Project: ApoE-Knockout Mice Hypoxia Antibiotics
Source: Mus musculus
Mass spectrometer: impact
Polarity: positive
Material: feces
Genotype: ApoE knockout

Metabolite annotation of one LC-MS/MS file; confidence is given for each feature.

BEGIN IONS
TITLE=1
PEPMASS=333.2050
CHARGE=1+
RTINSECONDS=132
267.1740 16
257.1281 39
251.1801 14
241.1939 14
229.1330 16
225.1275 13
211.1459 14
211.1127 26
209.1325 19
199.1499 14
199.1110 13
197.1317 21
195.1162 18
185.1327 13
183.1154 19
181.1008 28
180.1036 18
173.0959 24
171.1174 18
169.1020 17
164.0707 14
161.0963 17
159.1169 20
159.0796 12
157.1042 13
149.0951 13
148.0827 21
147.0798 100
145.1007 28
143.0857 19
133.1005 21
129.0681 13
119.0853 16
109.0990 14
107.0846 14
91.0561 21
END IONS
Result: Ion C20H29O4+, likely [M+H]+ of C20H28O4; structure open.
Peaks: 107.0846 C8H11+; 119.0853 C9H11+; 133.1005 C10H13+; 143.0857 C11H11+ (C9H18O4 lost); 145.1007 C11H13+ (C9H16O4 lost); 147.0798 C10H11O+ (C10H18O3 lost); 149.0951 C10H13O+ (C10H16O3 lost); 159.0796 C11H11O+ (C9H18O3 lost); 159.1169 C12H15+ (C8H14O4 lost); 161.0963 C11H13O+ (C9H16O3 lost); 169.1020 C13H13+ (C7H16O4 lost); 171.1174 C13H15+ (C7H14O4 lost); 173.0959 C12H13O+ (C8H16O3 lost); 181.1008 C14H13+ (C6H16O4 lost); 185.1327 C14H17+ (C6H12O4 lost); 197.1317 C15H17+ (C5H12O4 lost); 199.1110 C14H15O+ (C6H14O3 lost); 241.1939 C18H25+ (C2H4O4 lost); 251.1801 C19H23+ (CH6O4 lost); 267.1740 C19H23O+ (CH6O3 lost)

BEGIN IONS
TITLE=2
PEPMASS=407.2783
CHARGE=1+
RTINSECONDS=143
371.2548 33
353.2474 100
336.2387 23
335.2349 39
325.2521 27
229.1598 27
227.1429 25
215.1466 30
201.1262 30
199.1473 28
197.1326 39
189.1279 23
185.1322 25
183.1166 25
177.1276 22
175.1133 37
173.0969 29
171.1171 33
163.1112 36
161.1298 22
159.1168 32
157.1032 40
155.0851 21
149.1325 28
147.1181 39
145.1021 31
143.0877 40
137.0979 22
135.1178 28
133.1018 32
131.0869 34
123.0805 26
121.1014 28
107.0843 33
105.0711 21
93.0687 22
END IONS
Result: Ion C24H39O5+, likely [M+H]+ of C24H38O5; structure open. Likely class: Steroids and steroid derivatives.
Peaks: 121.1014 C9H13+; 123.0805 C8H11O+; 133.1018 C10H13+; 135.1178 C10H15+; 145.1021 C11H13+; 149.1325 C11H17+; 155.0851 C12H11+; 159.1168 C12H15+; 163.1112 C11H15O+; 171.1171 C13H15+; 173.0969 C12H13O+; 177.1276 C12H17O+; 183.1166 C14H15+; 185.1322 C14H17+; 189.1279 C13H17O+; 197.1326 C15H17+; 199.1473 C15H19+; 201.1262 C14H17O+; 229.1598 C16H21O+ (C8H18O4 lost); 325.2521 C23H33O+ (CH6O4 lost); 335.2349 C24H31O+ (H8O4 lost); 353.2474 C24H33O2+ (3 H2O lost)

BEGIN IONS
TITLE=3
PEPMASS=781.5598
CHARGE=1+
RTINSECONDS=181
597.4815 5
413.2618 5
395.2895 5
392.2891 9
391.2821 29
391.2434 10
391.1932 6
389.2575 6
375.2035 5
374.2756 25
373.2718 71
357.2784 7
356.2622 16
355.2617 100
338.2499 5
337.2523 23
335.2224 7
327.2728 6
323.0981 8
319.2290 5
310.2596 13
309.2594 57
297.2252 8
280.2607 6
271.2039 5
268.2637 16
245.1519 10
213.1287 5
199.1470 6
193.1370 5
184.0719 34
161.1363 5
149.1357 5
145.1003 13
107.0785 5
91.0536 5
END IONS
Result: Tentative: 12-Ketolithocholic acid (C24H38O4, [2M+H]+), CC(CCC(=O)O)C1CCC2C3CCC4CC(O)CCC4(C)C3CC(=O)C12C, or a close isomer. Class: Lipids and lipid-like molecules > Steroids and steroid derivatives.
Peaks: 199.1470 C15H19+; 309.2594 C23H33+; 337.2523 C24H33O+; 355.2617 C24H35O2+; 373.2718 C24H37O3+; 391.2821 C24H39O4+

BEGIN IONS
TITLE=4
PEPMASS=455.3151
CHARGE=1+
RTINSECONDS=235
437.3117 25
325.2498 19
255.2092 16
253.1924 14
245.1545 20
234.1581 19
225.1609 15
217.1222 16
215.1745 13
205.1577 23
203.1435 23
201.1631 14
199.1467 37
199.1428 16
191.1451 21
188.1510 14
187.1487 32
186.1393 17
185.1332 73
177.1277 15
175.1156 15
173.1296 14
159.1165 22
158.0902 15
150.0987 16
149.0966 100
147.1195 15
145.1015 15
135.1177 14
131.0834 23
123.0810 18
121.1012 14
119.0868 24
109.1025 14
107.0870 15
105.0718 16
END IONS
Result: The ion is C29H43O4+.
Peaks: 121.1012 C9H13+; 123.0810 C8H11O+; 135.1177 C10H15+; 145.1015 C11H13+; 149.0966 C10H13O+; 159.1165 C12H15+; 177.1277 C12H17O+; 185.1332 C14H17+; 187.1487 C14H19+; 201.1631 C15H21+; 203.1435 C14H19O+; 205.1577 C14H21O+; 217.1222 C14H17O2+; 245.1545 C16H21O2+; 255.2092 C19H27+

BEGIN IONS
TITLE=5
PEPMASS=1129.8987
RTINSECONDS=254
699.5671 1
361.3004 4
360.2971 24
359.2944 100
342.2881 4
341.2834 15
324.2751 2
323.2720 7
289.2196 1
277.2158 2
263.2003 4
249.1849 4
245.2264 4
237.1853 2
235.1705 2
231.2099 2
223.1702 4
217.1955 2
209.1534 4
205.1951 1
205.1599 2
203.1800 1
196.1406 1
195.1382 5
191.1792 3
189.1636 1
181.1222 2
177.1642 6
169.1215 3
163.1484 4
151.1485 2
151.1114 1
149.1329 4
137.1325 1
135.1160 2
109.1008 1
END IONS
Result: No annotation.

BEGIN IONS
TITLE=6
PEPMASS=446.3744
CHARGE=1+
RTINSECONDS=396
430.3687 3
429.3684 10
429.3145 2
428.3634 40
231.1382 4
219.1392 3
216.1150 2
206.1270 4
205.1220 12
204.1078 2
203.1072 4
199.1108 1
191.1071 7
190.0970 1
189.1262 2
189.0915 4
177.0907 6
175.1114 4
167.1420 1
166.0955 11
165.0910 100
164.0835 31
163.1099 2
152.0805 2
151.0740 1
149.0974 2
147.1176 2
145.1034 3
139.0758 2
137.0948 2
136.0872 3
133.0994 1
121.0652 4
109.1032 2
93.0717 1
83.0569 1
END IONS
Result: Formula C27H47N3O2 ([M+H]+), rings plus double bonds: 6. No structure assigned.
Peaks: 164.0835 C10H12O2+•; 165.0910 C10H13O2+; 177.0907 C11H13O2+; 189.0915 C12H13O2+; 191.1071 C12H15O2+; 205.1220 C13H17O2+; 428.3634 C27H46N3O+ (H2O lost)

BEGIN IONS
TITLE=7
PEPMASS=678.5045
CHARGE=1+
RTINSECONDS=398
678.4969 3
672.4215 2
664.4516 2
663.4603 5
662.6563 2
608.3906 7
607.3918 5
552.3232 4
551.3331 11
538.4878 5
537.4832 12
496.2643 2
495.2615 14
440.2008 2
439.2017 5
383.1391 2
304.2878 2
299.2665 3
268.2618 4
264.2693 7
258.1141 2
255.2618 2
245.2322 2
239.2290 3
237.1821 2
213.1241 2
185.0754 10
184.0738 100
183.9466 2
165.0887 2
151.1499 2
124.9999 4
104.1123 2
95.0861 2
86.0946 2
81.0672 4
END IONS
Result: The ion is C36H73NO8P+. Likely class: Glycerophospholipids.
Peaks: 184.0738 C5H15NO4P+; 264.2693 C18H34N+

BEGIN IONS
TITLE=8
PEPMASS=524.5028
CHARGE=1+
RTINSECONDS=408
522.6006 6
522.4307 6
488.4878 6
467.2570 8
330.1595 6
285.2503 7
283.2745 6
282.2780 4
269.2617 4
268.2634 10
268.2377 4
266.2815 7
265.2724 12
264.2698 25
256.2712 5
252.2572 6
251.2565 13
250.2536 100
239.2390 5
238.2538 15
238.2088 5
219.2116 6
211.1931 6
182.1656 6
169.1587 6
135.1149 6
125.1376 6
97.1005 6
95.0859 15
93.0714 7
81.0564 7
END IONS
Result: Ion C33H66NO3+, likely [M+H]+ of C33H65NO3; structure open. Likely class: Sphingolipids.
Peaks: 95.0859 C7H11+; 97.1005 C7H13+; 169.1587 C11H21O+; 219.2116 C16H27+; 238.2538 C16H32N+; 250.2536 C17H32N+; 264.2698 C18H34N+; 268.2634 C17H34NO+; 282.2780 C18H36NO+

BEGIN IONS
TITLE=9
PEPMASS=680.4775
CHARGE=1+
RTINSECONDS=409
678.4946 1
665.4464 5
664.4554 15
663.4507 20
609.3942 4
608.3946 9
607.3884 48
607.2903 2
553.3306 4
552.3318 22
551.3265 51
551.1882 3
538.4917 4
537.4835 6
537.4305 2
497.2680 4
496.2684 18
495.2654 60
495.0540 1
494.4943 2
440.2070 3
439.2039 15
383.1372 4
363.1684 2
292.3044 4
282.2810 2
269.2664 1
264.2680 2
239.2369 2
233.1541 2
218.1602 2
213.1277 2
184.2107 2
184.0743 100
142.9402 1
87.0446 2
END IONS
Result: The ion is C42H67NO4P+.
Peaks: 184.0743 C5H15NO4P+; 439.2039 C26H32O4P+; 495.2654 C30H40O4P+ (C12H27N lost); 551.3265 C34H48O4P+ (C8H19N lost); 607.3884 C38H56O4P+ (C4H11N lost); 663.4507 C42H64O4P+ (NH3 lost)

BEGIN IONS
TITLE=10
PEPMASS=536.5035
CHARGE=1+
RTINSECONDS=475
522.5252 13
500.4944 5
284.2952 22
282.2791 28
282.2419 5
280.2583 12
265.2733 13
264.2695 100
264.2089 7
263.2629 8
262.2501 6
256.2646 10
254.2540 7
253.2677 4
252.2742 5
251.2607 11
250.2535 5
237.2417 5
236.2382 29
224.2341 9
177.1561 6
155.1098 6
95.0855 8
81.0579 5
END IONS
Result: Head-group and chain ions give ceramide: Cer 18:1;O2/16:1, C34H65NO3, [M+H]+.
Peaks: 95.0855 C7H11+; 236.2382 C16H30N+; 250.2535 C17H32N+; 256.2646 C16H34NO+; 264.2695 C18H34N+; 282.2419 C17H32NO2+; 282.2791 C18H36NO+; 284.2952 C18H38NO+

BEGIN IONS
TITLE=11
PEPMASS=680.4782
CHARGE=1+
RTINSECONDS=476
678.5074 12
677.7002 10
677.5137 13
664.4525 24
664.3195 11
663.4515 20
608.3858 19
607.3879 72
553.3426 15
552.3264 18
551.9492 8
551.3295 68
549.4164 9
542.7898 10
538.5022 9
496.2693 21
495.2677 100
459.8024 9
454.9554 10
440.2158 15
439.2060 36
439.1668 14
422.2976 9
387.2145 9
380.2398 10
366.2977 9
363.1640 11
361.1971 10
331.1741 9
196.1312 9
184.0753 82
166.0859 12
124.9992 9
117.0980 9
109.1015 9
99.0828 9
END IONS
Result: The ion is C42H67NO4P+.
Peaks: 109.1015 C8H13+; 124.9992 C2H6O4P+; 184.0753 C12H10NO+; 361.1971 C28H25+; 439.2060 C26H32O4P+; 495.2677 C30H40O4P+ (C12H27N lost); 551.3295 C34H48O4P+ (C8H19N lost); 552.3264 C33H47NO4P+ (C9H20 lost); 553.3426 C34H50O4P+ (C8H17N lost); 607.3879 C38H56O4P+ (C4H11N lost); 608.3858 C37H55NO4P+ (C5H12 lost); 663.4515 C42H64O4P+ (NH3 lost); 664.4525 C41H63NO4P+ (CH4 lost)
